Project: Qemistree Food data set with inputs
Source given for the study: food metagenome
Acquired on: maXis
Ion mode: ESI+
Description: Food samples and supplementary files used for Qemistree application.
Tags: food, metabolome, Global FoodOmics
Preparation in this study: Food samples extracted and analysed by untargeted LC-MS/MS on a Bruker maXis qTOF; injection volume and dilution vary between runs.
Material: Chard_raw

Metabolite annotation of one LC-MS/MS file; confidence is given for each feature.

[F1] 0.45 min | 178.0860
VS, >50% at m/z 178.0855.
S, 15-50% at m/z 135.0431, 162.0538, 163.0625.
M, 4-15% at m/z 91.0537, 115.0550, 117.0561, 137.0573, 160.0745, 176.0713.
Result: Ion formula C10H12NO2+; adduct and structure open. Confidence 1.00.
Peak formulas, by exact mass: 178.0855 C10H12NO2+ (precursor); 163.0625 C9H9NO2+•; 162.0538 C9H8NO2+ loss of CH4; 160.0745 C10H10NO+ loss of H2O; 135.0431 C8H7O2+ loss of C2H5N; 117.0561 C8H7N+•; 91.0537 C7H7+ loss of C3H5NO2

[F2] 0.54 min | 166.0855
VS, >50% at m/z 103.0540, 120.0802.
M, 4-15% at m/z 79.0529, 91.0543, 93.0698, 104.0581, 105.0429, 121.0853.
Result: [M+H]+ of Phenylalanine (C9H11NO2); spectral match. NC(Cc1ccccc1)C(=O)O. Belongs to Organic acids and derivatives / Carboxylic acids and derivatives.
Peak formulas, by exact mass: 120.0802 C8H10N+ phenylalanine immonium; 103.0540 C8H7+ loss of CH5NO2; 93.0698 C7H9+ from *Cc1ccccc1; 91.0543 C7H7+ benzyl/tropylium; 79.0529 C6H7+ from *c1ccccc1

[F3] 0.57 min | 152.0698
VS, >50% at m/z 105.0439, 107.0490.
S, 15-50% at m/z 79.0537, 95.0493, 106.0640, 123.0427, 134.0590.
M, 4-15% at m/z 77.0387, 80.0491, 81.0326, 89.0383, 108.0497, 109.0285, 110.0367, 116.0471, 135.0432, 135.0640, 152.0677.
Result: Ion formula C8H10NO2+; adduct and structure open. Likely class: Phenols. Confidence 1.00.
Peak formulas, by exact mass: 135.0432 C8H7O2+ loss of NH3; 134.0590 C8H8NO+ loss of H2O; 123.0427 C7H7O2+ loss of CH3N; 109.0285 C6H5O2+ loss of C2H5N; 107.0490 C7H7O+ loss of CH3NO; 106.0640 C7H8N+ loss of CH2O2; 95.0493 C6H7O+ loss of C2H3NO; 89.0383 C7H5+ loss of CH5NO2; 81.0326 C5H5O+ loss of C3H5NO; 80.0491 C5H6N+ loss of C3H4O2; 79.0537 C6H7+ loss of C2H3NO2; 77.0387 C6H5+ loss of C2H5NO2

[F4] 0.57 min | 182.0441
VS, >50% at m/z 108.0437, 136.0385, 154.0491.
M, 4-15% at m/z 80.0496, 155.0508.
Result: Ion C8H8NO4+, likely [M+H]+ of C8H7NO4; structure open. Confidence 0.94.
Peak formulas, by exact mass: 154.0491 C7H8NO3+ loss of CO; 136.0385 C7H6NO2+ loss of CH2O2; 108.0437 C6H6NO+ loss of C2H2O3; 80.0496 C5H6N+

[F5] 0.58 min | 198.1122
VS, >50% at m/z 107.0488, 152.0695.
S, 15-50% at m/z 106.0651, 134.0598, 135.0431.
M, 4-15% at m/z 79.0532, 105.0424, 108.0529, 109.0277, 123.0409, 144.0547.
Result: Ion C10H16NO3+, likely [M+H]+ of C10H15NO3; structure open. Confidence 1.00.
Peak formulas, by exact mass: 152.0695 C8H10NO2+ loss of C2H6O; 135.0431 C8H7O2+ loss of C2H9NO; 134.0598 C8H8NO+ loss of C2H8O2; 109.0277 C6H5O2+ loss of C4H11NO; 107.0488 C7H7O+ loss of C3H9NO2; 106.0651 C7H8N+ loss of C3H8O3; 79.0532 C6H7+
Ranked candidates for C10H15NO3 [M+H]+: 4-(2-amino-1-ethoxyethyl)benzene-1,2-diol, CCOC(CN)c1ccc(O)c(O)c1, p=33%; something else, p=67%

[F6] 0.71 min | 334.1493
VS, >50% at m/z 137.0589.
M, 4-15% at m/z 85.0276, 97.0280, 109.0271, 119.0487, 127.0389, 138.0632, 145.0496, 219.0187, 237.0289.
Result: C14H20O8, [M+NH4]+: 2-Hydroxy-4-(2-hydroxyethyl)phenyl-beta-D-glucopyranoside or an isomer (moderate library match). OCCc1ccc(OC2OC(CO)C(O)C(O)C2O)c(O)c1. Belongs to Organic oxygen compounds > Organooxygen compounds.
Peak formulas, by exact mass: 145.0496 C6H9O4+; 137.0589 C8H9O2+; 127.0389 C6H7O3+; 85.0276 C4H5O2+

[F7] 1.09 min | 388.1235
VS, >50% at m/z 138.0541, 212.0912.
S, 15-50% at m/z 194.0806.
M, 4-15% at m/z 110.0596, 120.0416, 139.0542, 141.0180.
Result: Ion formula C16H22NO10+; adduct and structure open. Confidence 0.99.
Peak formulas, by exact mass: 212.0912 C10H14NO4+; 194.0806 C10H12NO3+; 141.0180 C6H5O4+; 139.0542 C11H7+; 138.0541 C7H8NO2+; 110.0596 C6H8NO+

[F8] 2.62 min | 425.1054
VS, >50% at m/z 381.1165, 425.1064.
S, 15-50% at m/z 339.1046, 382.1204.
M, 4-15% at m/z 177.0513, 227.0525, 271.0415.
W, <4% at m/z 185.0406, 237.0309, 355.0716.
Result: Ion C17H22NaO11+, likely [M+Na]+ of C17H22O11; structure open. Confidence 0.96.
Peak formulas, by exact mass: 425.1064 C17H22NaO11+ (precursor); 381.1165 C16H22NaO9+ loss of CO2; 185.0406 C6H10NaO5+; 177.0513 C8H10NaO3+
Ranked candidates for C17H22O11 [M+Na]+: O=C(O)CC(=O)OCC1OC(Oc2ccc(CCO)cc2O)C(O)C(O)C1O (in silico), p=11%; O=C(O)CC(=O)OCC1OC(Oc2cc(CCO)ccc2O)C(O)C(O)C1O (in silico), p=3%; something else, p=86%

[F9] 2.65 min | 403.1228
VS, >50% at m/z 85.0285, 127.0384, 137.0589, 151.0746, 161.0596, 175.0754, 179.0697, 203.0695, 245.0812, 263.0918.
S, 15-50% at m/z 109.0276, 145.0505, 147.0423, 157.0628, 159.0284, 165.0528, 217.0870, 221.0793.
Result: Ion C17H23O11+, likely [M+H]+ of C17H22O11; structure open. Confidence 0.96.
Peak formulas, by exact mass: 263.0918 C14H15O5+; 245.0812 C14H13O4+; 221.0793 C12H13O4+; 203.0695 C12H11O3+; 179.0697 C10H11O3+; 175.0754 C11H11O2+; 165.0528 C9H9O3+; 161.0596 C10H9O2+; 159.0284 C6H7O5+; 151.0746 C9H11O2+; 147.0423 C9H7O2+; 137.0589 C8H9O2+; 127.0384 C6H7O3+; 109.0276 C6H5O2+; 85.0285 C4H5O2+
Ranked candidates for C17H22O11 [M+H]+: O=C(O)CC(=O)OCC1OC(OCCc2ccc(O)c(O)c2)C(O)C(O)C1O (in silico), p=14%; something else, p=86%

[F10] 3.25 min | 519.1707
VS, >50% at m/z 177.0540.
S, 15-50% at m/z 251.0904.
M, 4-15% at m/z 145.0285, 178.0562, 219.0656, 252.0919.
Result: Ion formula C22H31O14+; adduct and structure open. Confidence 0.99.
Peak formulas, by exact mass: 251.0904 C13H15O5+; 219.0656 C12H11O4+; 177.0540 C10H9O3+; 145.0285 C9H5O2+

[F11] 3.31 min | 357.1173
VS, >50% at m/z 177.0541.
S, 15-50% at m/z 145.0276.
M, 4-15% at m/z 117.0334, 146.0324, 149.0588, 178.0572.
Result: Ion C16H21O9+, likely [M+H]+ of C16H20O9; structure open. Likely class: Cinnamic acids and derivatives. Confidence 0.99.
Peak formulas, by exact mass: 177.0541 C10H9O3+; 149.0588 C9H9O2+; 145.0276 C9H5O2+; 117.0334 C8H5O+
Ranked candidates for C16H20O9 [M+H]+: Feruloyl Hexoside, COc1cc(C=CC(=O)OC2OC(CO)C(O)C(O)C2O)ccc1O, p=20%; HY-N2723, COc1cc(C=CC(=O)OCC2OC(O)C(O)C(O)C2O)ccc1O, p=8%; something else, p=72%

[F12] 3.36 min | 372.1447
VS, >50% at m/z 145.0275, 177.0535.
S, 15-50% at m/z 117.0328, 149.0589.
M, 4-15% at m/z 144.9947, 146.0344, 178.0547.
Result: Ion formula C20H22NO6+; adduct and structure open. Likely class: Cinnamic acids and derivatives. Confidence 0.97.
Peak formulas, by exact mass: 177.0535 C10H9O3+; 149.0589 C9H9O2+; 145.0275 C9H5O2+; 117.0328 C8H5O+

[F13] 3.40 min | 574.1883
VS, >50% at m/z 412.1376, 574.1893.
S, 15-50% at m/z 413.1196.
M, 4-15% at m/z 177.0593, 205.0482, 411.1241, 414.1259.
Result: Not annotated.

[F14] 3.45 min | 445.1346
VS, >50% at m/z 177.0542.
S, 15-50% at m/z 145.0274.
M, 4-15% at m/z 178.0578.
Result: Ion C19H25O12+, likely [M+H]+ of C19H24O12; structure open. Likely class: Organooxygen compounds. Confidence 0.99.
Peak formulas, by exact mass: 177.0542 C10H9O3+; 145.0274 C9H5O2+

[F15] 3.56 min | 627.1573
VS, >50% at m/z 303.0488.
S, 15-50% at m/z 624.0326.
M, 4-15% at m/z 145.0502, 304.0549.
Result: Ion formula C27H31O17+; adduct and structure open. Likely class: Flavonoids. Confidence 0.99.
Peak formulas, by exact mass: 303.0488 C15H11O7+
Ranked candidates: Delphinidin 3,5-diglucoside, OCC1OC(Oc2cc3c(OC4OC(CO)C(O)C(O)C4O)cc(O)cc3[o+]c2-c2cc(O)c(O)c(O)c2)C(O)C(O)C1O as [M]+, p=18%; q-Gal-glu, O=c1c(OC2OC(CO)C(O)C(O)C2O)c(-c2ccc(O)c(O)c2)oc2cc(OC3OC(CO)C(O)C(O)C3O)cc(O)c12 as [M+H]+, p=8%; something else, p=74%

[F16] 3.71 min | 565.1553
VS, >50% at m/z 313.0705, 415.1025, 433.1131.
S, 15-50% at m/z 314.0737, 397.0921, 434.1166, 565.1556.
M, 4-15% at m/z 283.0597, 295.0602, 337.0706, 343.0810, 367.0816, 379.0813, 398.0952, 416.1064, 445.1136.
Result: Ion formula C26H29O14+; adduct and structure open. Likely class: Flavonoids. Confidence 1.00.
Peak formulas, by exact mass: 565.1556 C26H29O14+ (precursor); 445.1136 C22H21O10+; 433.1131 C21H21O10+; 415.1025 C21H19O9+; 397.0921 C21H17O8+; 367.0816 C20H15O7+; 343.0810 C18H15O7+; 337.0706 C19H13O6+; 313.0705 C17H13O6+; 295.0602 C17H11O5+; 283.0597 C16H11O5+

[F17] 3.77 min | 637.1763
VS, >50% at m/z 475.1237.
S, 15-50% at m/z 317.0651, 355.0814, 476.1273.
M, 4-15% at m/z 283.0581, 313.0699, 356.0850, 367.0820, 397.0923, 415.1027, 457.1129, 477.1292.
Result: Ion C29H33O16+, likely [M+H]+ of C29H32O16; structure open. Likely class: Flavonoids. Confidence 0.99.
Peak formulas, by exact mass: 475.1237 C23H23O11+; 457.1129 C23H21O10+; 415.1027 C21H19O9+; 397.0923 C21H17O8+; 367.0820 C20H15O7+; 355.0814 C19H15O7+; 317.0651 C16H13O7+; 313.0699 C17H13O6+; 283.0581 C16H11O5+

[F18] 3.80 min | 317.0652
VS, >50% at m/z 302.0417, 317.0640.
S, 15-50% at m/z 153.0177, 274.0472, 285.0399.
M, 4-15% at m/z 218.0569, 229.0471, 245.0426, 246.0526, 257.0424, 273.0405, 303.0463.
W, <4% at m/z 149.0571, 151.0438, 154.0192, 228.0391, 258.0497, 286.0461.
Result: Ion formula C16H13O7+; adduct and structure open. Likely class: Flavonoids. Confidence 1.00.
Peak formulas, by exact mass: 317.0640 C16H13O7+ (precursor); 302.0417 C15H10O7+•; 285.0399 C15H9O6+ loss of CH4O; 274.0472 C14H10O6+•; 257.0424 C14H9O5+ loss of C2H4O2; 246.0526 C13H10O5+•; 245.0426 C13H9O5+ loss of C3H4O2; 229.0471 C13H9O4+ loss of C3H4O3; 153.0177 C7H5O4+

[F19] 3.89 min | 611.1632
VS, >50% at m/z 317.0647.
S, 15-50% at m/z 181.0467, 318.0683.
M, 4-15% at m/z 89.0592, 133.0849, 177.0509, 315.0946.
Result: Ion formula C27H31O16+; adduct and structure open. Likely class: Flavonoids. Confidence 0.99.
Peak formulas, by exact mass: 317.0647 C16H13O7+; 133.0849 C6H13O3+; 89.0592 C4H9O2+

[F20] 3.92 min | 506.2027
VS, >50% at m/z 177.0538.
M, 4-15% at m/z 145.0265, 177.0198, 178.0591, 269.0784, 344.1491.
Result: Ion C25H32NO10+, likely [M+H]+ of C25H31NO10; structure open. Likely class: Organooxygen compounds. Confidence 0.96.
Peak formulas, by exact mass: 344.1491 C19H22NO5+; 269.0784 C16H13O4+; 177.0538 C10H9O3+
Ranked candidates for C25H31NO10 [M+H]+: Cimicifugamide, COc1cc(CCNC(=O)C=Cc2ccc(OC3OC(CO)C(O)C(O)C3O)c(OC)c2)ccc1O, p=28%; COc1cc(C=CC(=O)NCCc2ccc(OC3OC(CO)C(O)C(O)C3O)c(OC)c2)ccc1O (in silico), p=13%; something else, p=59%

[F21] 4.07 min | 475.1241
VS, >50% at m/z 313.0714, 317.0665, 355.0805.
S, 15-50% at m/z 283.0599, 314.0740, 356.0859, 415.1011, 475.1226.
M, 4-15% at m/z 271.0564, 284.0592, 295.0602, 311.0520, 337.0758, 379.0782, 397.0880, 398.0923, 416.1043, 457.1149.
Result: Ion C23H23O11+, likely [M+H]+ of C23H22O11; structure open. Confidence 0.92.
Peak formulas, by exact mass: 475.1226 C23H23O11+ (precursor); 415.1011 C21H19O9+ loss of C2H4O2; 397.0880 C21H17O8+ loss of C2H6O3; 379.0782 C21H15O7+ loss of C2H8O4; 355.0805 C19H15O7+; 337.0758 C12H17O11+; 313.0714 C17H13O6+; 311.0520 C17H11O6+; 295.0602 C17H11O5+; 283.0599 C16H11O5+

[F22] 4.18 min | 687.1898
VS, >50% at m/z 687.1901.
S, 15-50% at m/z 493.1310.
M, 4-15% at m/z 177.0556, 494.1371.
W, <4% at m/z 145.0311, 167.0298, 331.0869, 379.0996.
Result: Ion formula C31H36NaO16+; adduct and structure open. Likely class: Cinnamic acids and derivatives. Confidence 0.93.
Peak formulas, by exact mass: 687.1901 C31H36NaO16+ (precursor); 331.0869 C10H19O12+; 167.0298 C6H8NaO4+

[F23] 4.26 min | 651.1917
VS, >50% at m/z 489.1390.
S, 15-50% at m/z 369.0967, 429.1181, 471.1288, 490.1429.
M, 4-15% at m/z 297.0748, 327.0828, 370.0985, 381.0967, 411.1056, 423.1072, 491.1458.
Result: Ion C30H35O16+, likely [M+H]+ of C30H34O16; structure open. Likely class: Flavonoids. Confidence 0.98.
Peak formulas, by exact mass: 489.1390 C24H25O11+; 471.1288 C24H23O10+; 429.1181 C22H21O9+; 423.1072 C23H19O8+; 411.1056 C22H19O8+; 381.0967 C21H17O7+; 369.0967 C20H17O7+; 327.0828 C18H15O6+; 297.0748 C17H13O5+

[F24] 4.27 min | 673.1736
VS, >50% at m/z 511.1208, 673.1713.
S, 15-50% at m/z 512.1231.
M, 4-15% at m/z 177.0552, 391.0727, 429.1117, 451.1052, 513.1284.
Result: Ion C30H34NaO16+, likely [M+Na]+ of C30H34O16; structure open. Confidence 0.94.
Peak formulas, by exact mass: 673.1713 C30H34NaO16+ (precursor); 429.1117 C20H22NaO9+; 391.0727 C11H19O15+

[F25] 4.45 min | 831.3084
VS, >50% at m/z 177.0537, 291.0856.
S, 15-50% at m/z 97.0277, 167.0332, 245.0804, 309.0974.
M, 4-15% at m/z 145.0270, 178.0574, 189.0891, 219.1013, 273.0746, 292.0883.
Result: No annotation.

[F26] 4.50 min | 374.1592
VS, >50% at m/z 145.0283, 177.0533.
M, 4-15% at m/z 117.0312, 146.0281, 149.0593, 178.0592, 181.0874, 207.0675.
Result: Ion formula C20H24NO6+; adduct and structure open. Likely class: Cinnamic acids and derivatives. Confidence 0.99.
Peak formulas, by exact mass: 177.0533 C10H9O3+; 149.0593 C9H9O2+; 145.0283 C9H5O2+

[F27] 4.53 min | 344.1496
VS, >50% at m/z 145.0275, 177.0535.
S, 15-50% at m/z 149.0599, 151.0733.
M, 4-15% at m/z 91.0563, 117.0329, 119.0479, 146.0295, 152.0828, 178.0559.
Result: n-feruloyl-3-methoxytyramine, C19H21NO5, [M+H]+, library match (level 2). SMILES COc1cc(C=CC(O)=NCCc2ccc(O)c(OC)c2)ccc1O. Belongs to Phenylpropanoids and polyketides / Cinnamic acids and derivatives.
Peak formulas, by exact mass: 177.0535 C10H9O3+; 149.0599 C9H9O2+; 145.0275 C9H5O2+; 119.0479 C8H7O+; 117.0329 C8H5O+

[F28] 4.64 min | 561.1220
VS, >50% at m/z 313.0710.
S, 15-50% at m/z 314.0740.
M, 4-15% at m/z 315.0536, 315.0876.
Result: Ion formula C26H25O14+; adduct and structure open. Confidence 0.94.
Peak formulas, by exact mass: 315.0536 C9H15O12+; 313.0710 C17H13O6+

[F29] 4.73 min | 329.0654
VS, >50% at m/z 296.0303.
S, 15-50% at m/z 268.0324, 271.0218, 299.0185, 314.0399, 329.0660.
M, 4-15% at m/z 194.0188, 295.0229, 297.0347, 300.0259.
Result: Ion C17H13O7+, likely [M+H]+ of C17H12O7; structure open. Likely class: Isoflavonoids. Confidence 0.97.
Peak formulas, by exact mass: 329.0660 C17H13O7+ (precursor); 314.0399 C16H10O7+•
